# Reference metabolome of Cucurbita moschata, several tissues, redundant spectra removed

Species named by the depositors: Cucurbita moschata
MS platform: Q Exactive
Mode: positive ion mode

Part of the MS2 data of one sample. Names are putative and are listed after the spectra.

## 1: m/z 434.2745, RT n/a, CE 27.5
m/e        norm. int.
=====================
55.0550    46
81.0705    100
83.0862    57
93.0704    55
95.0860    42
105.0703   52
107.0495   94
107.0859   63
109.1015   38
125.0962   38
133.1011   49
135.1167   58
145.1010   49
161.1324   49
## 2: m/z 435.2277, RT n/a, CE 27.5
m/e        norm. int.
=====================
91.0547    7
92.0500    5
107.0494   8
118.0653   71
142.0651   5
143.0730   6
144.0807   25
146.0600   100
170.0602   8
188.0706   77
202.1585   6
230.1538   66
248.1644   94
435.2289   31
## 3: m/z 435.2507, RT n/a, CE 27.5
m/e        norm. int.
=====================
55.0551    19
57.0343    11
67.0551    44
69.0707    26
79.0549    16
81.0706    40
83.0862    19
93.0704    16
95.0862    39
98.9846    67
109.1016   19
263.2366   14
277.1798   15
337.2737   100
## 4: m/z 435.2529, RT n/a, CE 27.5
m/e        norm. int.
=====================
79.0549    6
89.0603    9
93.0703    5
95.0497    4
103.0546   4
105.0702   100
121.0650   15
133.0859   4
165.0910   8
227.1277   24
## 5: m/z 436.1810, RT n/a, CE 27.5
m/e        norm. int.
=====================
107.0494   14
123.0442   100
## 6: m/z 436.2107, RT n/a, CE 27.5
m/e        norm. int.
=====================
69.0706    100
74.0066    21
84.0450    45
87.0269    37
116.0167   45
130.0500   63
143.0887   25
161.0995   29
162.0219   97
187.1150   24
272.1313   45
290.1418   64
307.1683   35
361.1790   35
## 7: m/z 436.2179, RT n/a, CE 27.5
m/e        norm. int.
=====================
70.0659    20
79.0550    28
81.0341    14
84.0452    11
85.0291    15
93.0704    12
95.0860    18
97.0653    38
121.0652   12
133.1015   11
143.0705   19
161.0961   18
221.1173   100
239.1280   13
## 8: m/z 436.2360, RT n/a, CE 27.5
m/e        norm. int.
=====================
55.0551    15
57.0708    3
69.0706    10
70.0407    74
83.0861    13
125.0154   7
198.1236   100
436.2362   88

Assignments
1 (434.2745): Ion formula C21H40NO8+; adduct and structure open.
Peaks:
- 55.0550 = C4H7+
- 81.0705 = C6H9+
- 83.0862 = C6H11+
- 93.0704 = C7H9+
- 95.0860 = C7H11+
- 105.0703 = C8H9+
- 107.0495 = C7H7O+
- 107.0859 = C8H11+
- 109.1015 = C8H13+
- 125.0962 = C8H13O+
- 133.1011 = C10H13+
- 135.1167 = C10H15+
- 145.1010 = C11H13+
- 161.1324 = C12H17+
2 (435.2277): Ion formula C26H31N2O4+; adduct and structure open.
Peaks:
- 91.0547 = C7H7+
- 92.0500 = C6H6N+
- 107.0494 = C7H7O+
- 118.0653 = C8H8N+
- 142.0651 = C10H8N+
- 144.0807 = C10H10N+
- 146.0600 = C9H8NO+
- 170.0602 = C11H8NO+
- 188.0706 = C11H10NO2+
- 230.1538 = C15H20NO+
- 248.1644 = C15H22NO2+ loss of C11H9NO2
- 435.2289 = C26H31N2O4+ precursor
3 (435.2507): Ion C21H40O7P+, likely [M+H]+ of C21H39O7P; structure open. Class: Glycerophospholipids. Estimated probability 0.92.
Peaks:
- 55.0551 = C4H7+
- 57.0343 = C3H5O+
- 67.0551 = C5H7+
- 69.0707 = C5H9+
- 79.0549 = C6H7+
- 81.0706 = C6H9+
- 83.0862 = C6H11+
- 93.0704 = C7H9+
- 95.0862 = C7H11+
- 98.9846 = H4O4P+
- 109.1016 = C8H13+
- 337.2737 = C21H37O3+ loss of H3PO4
4 (435.2529): Level 4: C28H35O4+.
Peaks:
- 79.0549 = C6H7+
- 93.0703 = C7H9+
- 95.0497 = C6H7O+
- 103.0546 = C8H7+
- 105.0702 = C8H9+
- 121.0650 = C8H9O+
- 165.0910 = C10H13O2+
- 227.1277 = C12H19O4+
5 (436.1810): Best ion formula, uncertain: C18H30NO11+.
Peaks:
- 107.0494 = C7H7O+
- 123.0442 = C7H7O2+
6 (436.2107): Ion C18H34N3O7S+, likely [M+H]+ of C18H33N3O7S; structure open. Class: Carboxylic acids and derivatives.
Peaks:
- 69.0706 = C5H9+
- 74.0066 = C2H4NS+
- 84.0450 = C4H6NO+
- 87.0269 = C4H7S+
- 116.0167 = C4H6NOS+
- 130.0500 = C5H8NO3+
- 143.0887 = C8H15S+
- 161.0995 = C8H17OS+
- 162.0219 = C5H8NO3S+
- 187.1150 = C10H19OS+
- 272.1313 = C13H22NO3S+ loss of C5H12N2O4
- 361.1790 = C16H29N2O5S+ loss of C2H5NO2
7 (436.2179): Ion C19H34NO10+, likely [M+NH4]+ of C19H30O10; structure open. Estimated probability 0.96.
Peaks:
- 79.0550 = C6H7+
- 81.0341 = C5H5O+
- 85.0291 = C4H5O2+
- 93.0704 = C7H9+
- 95.0860 = C7H11+
- 97.0653 = C6H9O+
- 121.0652 = C8H9O+
- 133.1015 = C10H13+
- 143.0705 = C7H11O3+
- 161.0961 = C11H13O+
- 221.1173 = C13H17O3+
- 239.1280 = C13H19O4+ loss of C6H15NO6
8 (436.2360): Unknown.
